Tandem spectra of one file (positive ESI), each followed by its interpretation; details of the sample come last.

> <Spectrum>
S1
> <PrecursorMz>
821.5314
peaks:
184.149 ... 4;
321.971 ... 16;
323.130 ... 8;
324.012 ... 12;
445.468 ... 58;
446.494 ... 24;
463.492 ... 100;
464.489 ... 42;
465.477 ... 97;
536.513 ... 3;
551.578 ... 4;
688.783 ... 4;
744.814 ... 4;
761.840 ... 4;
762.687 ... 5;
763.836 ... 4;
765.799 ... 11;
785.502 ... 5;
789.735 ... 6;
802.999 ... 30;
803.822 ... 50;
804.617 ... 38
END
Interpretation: Unassigned. Retention time: 67.7 min.

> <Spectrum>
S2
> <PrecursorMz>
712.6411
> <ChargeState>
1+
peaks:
95.085 ... 23 C7H11+;
97.101 ... 5 C7H13+;
109.101 ... 20 C8H13+;
111.116 ... 4;
123.116 ... 9 C9H15+;
137.132 ... 4;
151.148 ... 1;
165.163 ... 4;
183.174 ... 22 C12H23O+;
193.194 ... 1;
211.205 ... 14 C14H27O+;
239.236 ... 4;
257.210 ... 2;
285.242 ... 2;
313.272 ... 1;
439.377 ... 43 C27H51O4+;
440.381 ... 3;
467.408 ... 91 C29H55O4+;
468.411 ... 6;
495.439 ... 100 C31H59O4+;
496.442 ... 7;
523.471 ... 3
END
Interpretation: Level 3: TG 40:0 | C43H82O6 | [M+NH4]+. Retention time: 68.2 min.

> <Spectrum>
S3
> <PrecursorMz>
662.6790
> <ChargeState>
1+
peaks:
95.085 ... 92 C7H11+;
97.100 ... 56 C7H13+;
109.101 ... 96 C8H13+;
110.104 ... 21;
111.116 ... 40 C8H15+;
123.116 ... 76 C9H15+;
124.120 ... 11;
125.132 ... 16 C9H17+;
137.132 ... 37 C10H17+;
149.132 ... 20 C11H17+;
150.135 ... 10;
151.148 ... 27 C11H19+;
163.148 ... 9 C12H19+;
284.293 ... 28 C18H38NO+;
305.319 ... 10 C22H41+;
312.324 ... 18 C20H42NO+;
340.356 ... 36 C22H46NO+;
368.385 ... 19 C24H50NO+;
620.672 ... 14;
634.686 ... 11 C43H88NO+ (CO lost);
644.670 ... 100 C44H86NO+ (H2O lost);
656.370 ... 10
END
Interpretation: The ion is best explained as C44H88NO2+. Retention time: 68.4 min.

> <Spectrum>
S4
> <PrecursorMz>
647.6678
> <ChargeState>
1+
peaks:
95.085 ... 12 C7H11+;
97.100 ... 16 C7H13+;
107.085 ... 6 C8H11+;
109.101 ... 32 C8H13+;
111.116 ... 14 C8H15+;
115.075 ... 4 C6H11O2+;
121.101 ... 8 C9H13+;
123.116 ... 22 C9H15+;
125.096 ... 13 C8H13O+;
125.132 ... 9 C9H17+;
127.111 ... 4 C8H15O+;
135.116 ... 5 C10H15+;
137.132 ... 12 C10H17+;
149.132 ... 26 C11H17+;
151.148 ... 17 C11H19+;
163.147 ... 6 C12H19+;
165.163 ... 6 C12H21+;
167.142 ... 5 C11H19O+;
191.179 ... 12 C14H23+;
611.646 ... 6 C44H83+ (2 H2O lost);
629.656 ... 16 C44H85O+ (H2O lost);
647.667 ... 100 C44H87O2+ (precursor)
END
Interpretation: Ion C44H87O2+, likely [M+H]+ of C44H86O2; structure open. Confidence 0.81. Retention time: 68.6 min.

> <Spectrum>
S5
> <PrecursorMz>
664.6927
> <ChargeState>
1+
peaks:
95.085 ... 100 C7H11+;
96.088 ... 15;
97.100 ... 57 C7H13+;
109.101 ... 79 C8H13+;
110.104 ... 19;
111.116 ... 39 C8H15+;
123.116 ... 62 C9H15+;
124.120 ... 14;
125.131 ... 14 C9H17+;
130.085 ... 13 C6H12NO2+;
137.132 ... 24 C10H17+;
309.313 ... 9 C21H41O+;
324.331 ... 14;
352.388 ... 19;
356.385 ... 10 C23H50NO+;
495.262 ... 22;
496.267 ... 49;
551.321 ... 17;
552.332 ... 47;
590.659 ... 36 C41H84N+ (C3H6O2 lost);
608.395 ... 25;
646.683 ... 28 C44H88NO+ (H2O lost)
END
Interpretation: Ion formula C44H90NO2+; adduct and structure open. Confidence 0.93. Retention time: 69.0 min.

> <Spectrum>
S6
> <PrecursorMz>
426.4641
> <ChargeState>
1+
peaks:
100.112 ... 1;
114.127 ... 1;
212.237 ... 1;
254.283 ... 1;
282.315 ... 1;
324.361 ... 2;
338.377 ... 86 C23H48N+ (C5H12O lost);
339.384 ... 8;
340.392 ... 7 C23H50N+ (C5H10O lost);
356.387 ... 63 C23H50NO+ (C5H10 lost);
382.440 ... 3;
426.465 ... 100 C28H60NO+ (precursor)
END
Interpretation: Ion formula C28H60NO+; adduct and structure open. Class: Organonitrogen compounds. Confidence 0.98. Retention time: 69.1 min.

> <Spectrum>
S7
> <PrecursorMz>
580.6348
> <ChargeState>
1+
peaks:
268.299 ... 1 C18H38N+;
272.294 ... 1 C17H38NO+;
282.314 ... 2 C19H40N+;
296.330 ... 6 C20H42N+;
300.325 ... 18 C19H42NO+;
324.361 ... 2 C22H46N+;
328.356 ... 1 C21H46NO+;
342.335 ... 1;
352.392 ... 1 C24H50N+;
356.388 ... 1 C23H50NO+;
370.366 ... 1;
561.614 ... 1;
562.628 ... 3 C39H80N+ (H2O lost);
580.636 ... 100 C39H82NO+ (precursor)
END
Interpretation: Ion C39H82NO+, likely [M+H]+ of C39H81NO; structure open. Class: Organonitrogen compounds. Confidence 0.74. Retention time: 69.1 min.

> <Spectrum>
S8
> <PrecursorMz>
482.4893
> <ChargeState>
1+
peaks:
95.085 ... 1;
109.101 ... 1;
141.127 ... 2;
451.449 ... 100 C30H59O2+ (CH5N lost);
482.489 ... 81 C31H64NO2+ (precursor)
END
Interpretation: Ion formula C31H64NO2+; adduct and structure open. Confidence 0.94. Retention time: 69.2 min.

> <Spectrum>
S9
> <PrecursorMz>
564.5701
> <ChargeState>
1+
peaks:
95.085 ... 1;
109.101 ... 1;
270.278 ... 2;
282.315 ... 10 C19H40N+;
283.318 ... 1;
298.309 ... 100 C19H40NO+;
299.312 ... 9;
308.330 ... 1;
326.341 ... 10 C21H44NO+;
327.344 ... 1;
354.372 ... 1
END
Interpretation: Ion formula C37H74NO2+; adduct and structure open. Confidence 0.98. Retention time: 69.4 min.

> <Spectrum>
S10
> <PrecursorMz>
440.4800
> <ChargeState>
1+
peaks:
240.267 ... 2;
244.262 ... 2;
254.283 ... 4;
282.315 ... 1;
296.329 ... 2;
310.346 ... 69 C21H44N+;
311.353 ... 6;
312.361 ... 33 C21H46N+;
328.356 ... 100 C21H46NO+;
384.418 ... 8 C25H54NO+ (C4H8 lost);
396.454 ... 4;
440.481 ... 80 C29H62NO+ (precursor)
END
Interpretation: Ion formula C29H62NO+; adduct and structure open. Confidence 1.00. Retention time: 69.6 min.

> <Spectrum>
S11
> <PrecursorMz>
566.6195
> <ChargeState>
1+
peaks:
254.283 ... 9 C17H36N+;
258.278 ... 1 C16H36NO+;
267.267 ... 1 C18H35O+;
282.315 ... 6 C19H40N+;
296.330 ... 9 C20H42N+;
300.325 ... 9 C19H42NO+;
310.346 ... 8 C21H44N+;
314.341 ... 1 C20H44NO+;
324.361 ... 5 C22H46N+;
328.357 ... 1 C21H46NO+;
338.376 ... 1 C23H48N+;
352.392 ... 9 C24H50N+;
353.396 ... 1;
356.388 ... 3 C23H50NO+;
548.611 ... 12 C38H78N+ (H2O lost);
549.615 ... 2;
566.620 ... 100 C38H80NO+ (precursor)
END
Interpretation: Ion C38H80NO+, likely [M+H]+ of C38H79NO; structure open. Confidence 0.95. Retention time: 69.7 min.

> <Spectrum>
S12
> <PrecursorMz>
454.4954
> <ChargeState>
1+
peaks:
216.231 ... 11 C13H30NO+;
268.298 ... 1;
282.314 ... 64 C19H40N+;
283.322 ... 8;
284.330 ... 38 C19H42N+;
300.325 ... 100 C19H42NO+;
410.470 ... 4;
454.496 ... 75 C30H64NO+ (precursor)
END
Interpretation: Ion C30H64NO+, likely [M]+ of C30H64NO; structure open. Confidence 0.78. Retention time: 69.7 min.

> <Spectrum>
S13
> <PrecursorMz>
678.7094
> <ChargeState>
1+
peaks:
97.101 ... 1;
109.100 ... 1;
111.116 ... 1;
123.116 ... 1;
155.118 ... 1;
170.140 ... 1;
323.329 ... 2 C22H43O+;
336.361 ... 1 C23H46N+;
340.356 ... 2 C22H46NO+;
350.377 ... 2 C24H48N+;
352.393 ... 1 C24H50N+;
354.372 ... 18 C23H48NO+;
356.387 ... 1 C23H50NO+;
366.369 ... 1;
368.387 ... 5 C24H50NO+;
565.609 ... 1;
660.699 ... 18 C45H90NO+ (H2O lost);
678.710 ... 100 C45H92NO2+ (precursor)
END
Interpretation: Ion formula C45H92NO2+; adduct and structure open. Confidence 0.94. Retention time: 69.9 min.

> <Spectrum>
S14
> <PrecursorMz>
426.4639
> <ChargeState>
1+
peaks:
104.106 ... 2;
118.122 ... 14 C6H16NO+;
272.294 ... 12 C17H38NO+;
282.314 ... 29 C19H40N+;
300.325 ... 17 C19H42NO+;
301.328 ... 2;
302.331 ... 2;
310.345 ... 3;
314.341 ... 2;
328.356 ... 35 C21H46NO+ (C7H14 lost);
338.377 ... 8 C23H48N+ (C5H12O lost);
356.387 ... 100 C23H50NO+ (C5H10 lost);
370.403 ... 5 C24H52NO+ (C4H8 lost);
426.463 ... 4 C28H60NO+ (precursor)
END
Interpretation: Ion formula C28H60NO+; adduct and structure open. Confidence 0.97. Retention time: 70.1 min.

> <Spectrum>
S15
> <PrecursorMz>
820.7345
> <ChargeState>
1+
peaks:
95.085 ... 16 C7H11+;
97.100 ... 8 C7H13+;
109.101 ... 13 C8H13+;
111.116 ... 5 C8H15+;
121.101 ... 10 C9H13+;
123.116 ... 9 C9H15+;
135.116 ... 11 C10H15+;
137.132 ... 5 C10H17+;
149.132 ... 5 C11H17+;
211.205 ... 7 C14H27O+;
219.210 ... 6 C16H27+;
237.220 ... 15 C16H29O+;
239.236 ... 3;
247.241 ... 3;
265.251 ... 9 C18H33O+;
311.257 ... 3;
521.454 ... 60 C33H61O4+;
547.470 ... 26 C35H63O4+;
549.485 ... 100 C35H65O4+;
575.501 ... 45 C37H67O4+;
577.515 ... 3;
603.532 ... 5 C39H71O4+
END
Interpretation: [M+NH4]+ of TG 48:2, C51H94O6 (rule-based lipid annotation). Retention time: 70.5 min.

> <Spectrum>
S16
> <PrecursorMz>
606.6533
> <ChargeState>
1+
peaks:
294.315 ... 5 C20H40N+;
296.330 ... 3 C20H42N+;
298.310 ... 1 C19H40NO+;
300.325 ... 1 C19H42NO+;
350.377 ... 3 C24H48N+;
352.393 ... 5 C24H50N+;
354.372 ... 1 C23H48NO+;
356.388 ... 1 C23H50NO+;
577.645 ... 1;
588.642 ... 8 C41H82N+ (H2O lost);
589.647 ... 1;
606.652 ... 100 C41H84NO+ (precursor)
END
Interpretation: Best ion formula, uncertain: C41H84NO+. Confidence 0.61. Retention time: 70.8 min.
Candidates for C41H83NO [M+H]+, with the chance of each: CCCCCCCCC=CCCCCCCCC[N+](C)([O-])CCCCCCCCCCCCCCCCCCCCCC (in silico): 0.19; not listed: 0.81

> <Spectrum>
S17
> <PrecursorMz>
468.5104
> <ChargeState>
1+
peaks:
100.112 ... 1;
254.283 ... 1;
268.298 ... 1;
282.315 ... 6 C19H40N+;
324.359 ... 1;
338.377 ... 73 C23H48N+;
339.385 ... 5;
340.392 ... 33 C23H50N+;
356.387 ... 100 C23H50NO+;
394.441 ... 2;
412.450 ... 11 C27H58NO+ (C4H8 lost);
424.486 ... 4;
468.512 ... 80 C31H66NO+ (precursor)
END
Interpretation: Ion C31H66NO+, likely [M]+ of C31H66NO; structure open. Confidence 0.85. Retention time: 70.9 min.

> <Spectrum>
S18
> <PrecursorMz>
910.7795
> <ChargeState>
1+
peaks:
91.054 ... 66 C7H7+;
93.069 ... 45 C7H9+;
95.085 ... 100 C7H11+;
97.101 ... 36 C7H13+;
105.069 ... 46 C8H9+;
107.085 ... 40 C8H11+;
109.101 ... 67 C8H13+;
117.069 ... 34 C9H9+;
119.085 ... 53 C9H11+;
121.101 ... 81 C9H13+;
123.116 ... 34 C9H15+;
131.085 ... 49 C10H11+;
133.101 ... 49 C10H13+;
135.116 ... 62 C10H15+;
145.101 ... 32 C11H13+;
147.116 ... 23 C11H15+;
149.132 ... 26 C11H17+;
159.116 ... 24 C12H15+;
184.073 ... 68;
203.179 ... 30 C15H23+;
339.288 ... 24 C21H39O3+;
589.518 ... 33 C38H69O4+
END
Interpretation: [M+NH4]+ of C58H100O6. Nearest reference: TG 55:6; the fit is partial. Retention time: 71.0 min.

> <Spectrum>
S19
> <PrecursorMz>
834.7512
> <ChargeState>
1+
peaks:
507.526 ... 2;
509.549 ... 2;
521.475 ... 4;
523.494 ... 2;
535.491 ... 61;
536.232 ... 1;
537.496 ... 17;
547.504 ... 7 C36H67O3+;
549.488 ... 50 C35H65O4+;
551.542 ... 1;
561.549 ... 32;
563.500 ... 100 C36H67O4+;
564.228 ... 2;
565.513 ... 1;
575.535 ... 30 C38H71O3+;
577.509 ... 18;
589.538 ... 18 C35H73O6+;
591.545 ... 3;
603.553 ... 2;
799.872 ... 2;
817.186 ... 4;
817.808 ... 20
END
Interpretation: Ion formula C52H100NO6+; adduct and structure open. Class: Glycerolipids. Confidence 0.99. Retention time: 71.0 min.

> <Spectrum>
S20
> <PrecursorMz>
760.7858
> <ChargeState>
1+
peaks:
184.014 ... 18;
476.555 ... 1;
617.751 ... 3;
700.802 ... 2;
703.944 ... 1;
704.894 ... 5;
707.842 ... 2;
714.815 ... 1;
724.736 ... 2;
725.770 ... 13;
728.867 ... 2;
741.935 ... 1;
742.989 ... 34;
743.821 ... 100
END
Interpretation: Unknown. Retention time: 71.1 min.

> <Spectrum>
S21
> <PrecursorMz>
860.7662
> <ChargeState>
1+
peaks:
95.085 ... 35 C7H11+;
97.101 ... 16 C7H13+;
109.101 ... 25 C8H13+;
121.101 ... 27 C9H13+;
123.116 ... 19 C9H15+;
135.116 ... 25 C10H15+;
137.132 ... 10 C10H17+;
149.132 ... 13 C11H17+;
184.073 ... 47;
237.220 ... 11 C16H29O+;
251.236 ... 12 C17H31O+;
265.252 ... 15 C18H33O+;
339.288 ... 15 C21H39O3+;
549.485 ... 11 C35H65O4+;
561.486 ... 100 C36H65O4+;
563.501 ... 68 C36H67O4+;
575.501 ... 76 C37H67O4+;
587.501 ... 33 C38H67O4+;
589.517 ... 67 C38H69O4+;
601.517 ... 30 C39H69O4+;
603.532 ... 14 C39H71O4+;
615.532 ... 11 C40H71O4+
END
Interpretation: [M+NH4]+ of TG 51:3, C54H98O6 (rule-based lipid annotation). Retention time: 71.1 min.

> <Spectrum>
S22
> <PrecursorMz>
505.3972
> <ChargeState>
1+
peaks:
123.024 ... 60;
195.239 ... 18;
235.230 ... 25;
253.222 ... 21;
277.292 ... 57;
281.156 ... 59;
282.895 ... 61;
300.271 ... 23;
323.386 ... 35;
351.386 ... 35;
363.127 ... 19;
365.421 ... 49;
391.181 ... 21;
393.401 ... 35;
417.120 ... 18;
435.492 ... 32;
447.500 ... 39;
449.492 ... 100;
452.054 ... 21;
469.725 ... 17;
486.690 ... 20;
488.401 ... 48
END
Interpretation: Not annotated. Retention time: 71.4 min.

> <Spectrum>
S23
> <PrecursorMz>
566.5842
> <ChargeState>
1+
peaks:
254.283 ... 1;
268.299 ... 2;
282.315 ... 21 C19H40N+;
296.330 ... 18 C20H42N+;
310.346 ... 1;
520.579 ... 100 C36H74N+ (CH2O2 lost)
END
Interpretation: Ion C37H76NO2+, likely [M+H]+ of C37H75NO2; structure open. Class: Carboxylic acids and derivatives. Confidence 0.96. Retention time: 71.5 min.
Candidates for C37H75NO2 [M+H]+, with the chance of each: CCCCCCCCCCCCCCCCCCNC(CCCCCCCCCCCCCCCCC)C(=O)O (in silico): 0.09; CCCCCCCCCCCCCCCCCCC(NCCCCCCCCCCCCCCCCC)C(=O)O (in silico): 0.06; CCCCCCCCCCCCCCCCCCCC(NCCCCCCCCCCCCCCCC)C(=O)O (in silico): 0.03; not listed: 0.82

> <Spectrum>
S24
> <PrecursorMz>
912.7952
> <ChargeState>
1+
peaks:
91.054 ... 39 C7H7+;
93.069 ... 41 C7H9+;
95.085 ... 100 C7H11+;
97.101 ... 32 C7H13+;
105.069 ... 34 C8H9+;
107.085 ... 34 C8H11+;
109.101 ... 58 C8H13+;
117.069 ... 15 C9H9+;
119.085 ... 35 C9H11+;
121.101 ... 66 C9H13+;
123.116 ... 30 C9H15+;
131.085 ... 25 C10H11+;
133.101 ... 33 C10H13+;
135.116 ... 50 C10H15+;
137.132 ... 16 C10H17+;
145.101 ... 21 C11H13+;
147.116 ... 18 C11H15+;
149.132 ... 24 C11H17+;
184.073 ... 22 C9H12O4+•;
203.179 ... 17 C15H23+;
339.288 ... 17 C21H39O3+;
563.501 ... 19 C36H67O4+
END
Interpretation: Ion C58H106NO6+, likely [M+NH4]+ of C58H102O6; structure open. Class: Glycerolipids. Confidence 0.90. Retention time: 71.5 min.

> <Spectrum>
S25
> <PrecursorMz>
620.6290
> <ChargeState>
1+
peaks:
95.085 ... 7 C7H11+;
97.101 ... 2;
109.101 ... 4 C8H13+;
123.116 ... 2;
137.132 ... 1;
282.315 ... 14 C19H40N+;
298.309 ... 99 C19H40NO+;
308.330 ... 3;
310.346 ... 2;
326.341 ... 15 C21H44NO+;
338.377 ... 50 C23H48N+;
339.381 ... 1;
352.392 ... 2;
354.372 ... 100 C23H48NO+;
364.392 ... 5 C25H50N+;
382.403 ... 36 C25H52NO+;
591.662 ... 1;
602.665 ... 1
END
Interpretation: Ion formula C41H82NO2+; adduct and structure open. Confidence 0.97. Retention time: 71.6 min.

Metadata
Organism: Homo sapiens
Acquired on: LTQ Orbitrap Velos
Material: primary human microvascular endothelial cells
Treatment: icMERS-CoV infection
Method: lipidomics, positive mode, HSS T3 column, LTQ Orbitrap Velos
Extract: MPLEx chloroform phase (lipids)
Time: 36 h
Project: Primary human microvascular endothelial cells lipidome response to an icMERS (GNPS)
Tags: omics, lipidomics, MERS-CoV
Accession: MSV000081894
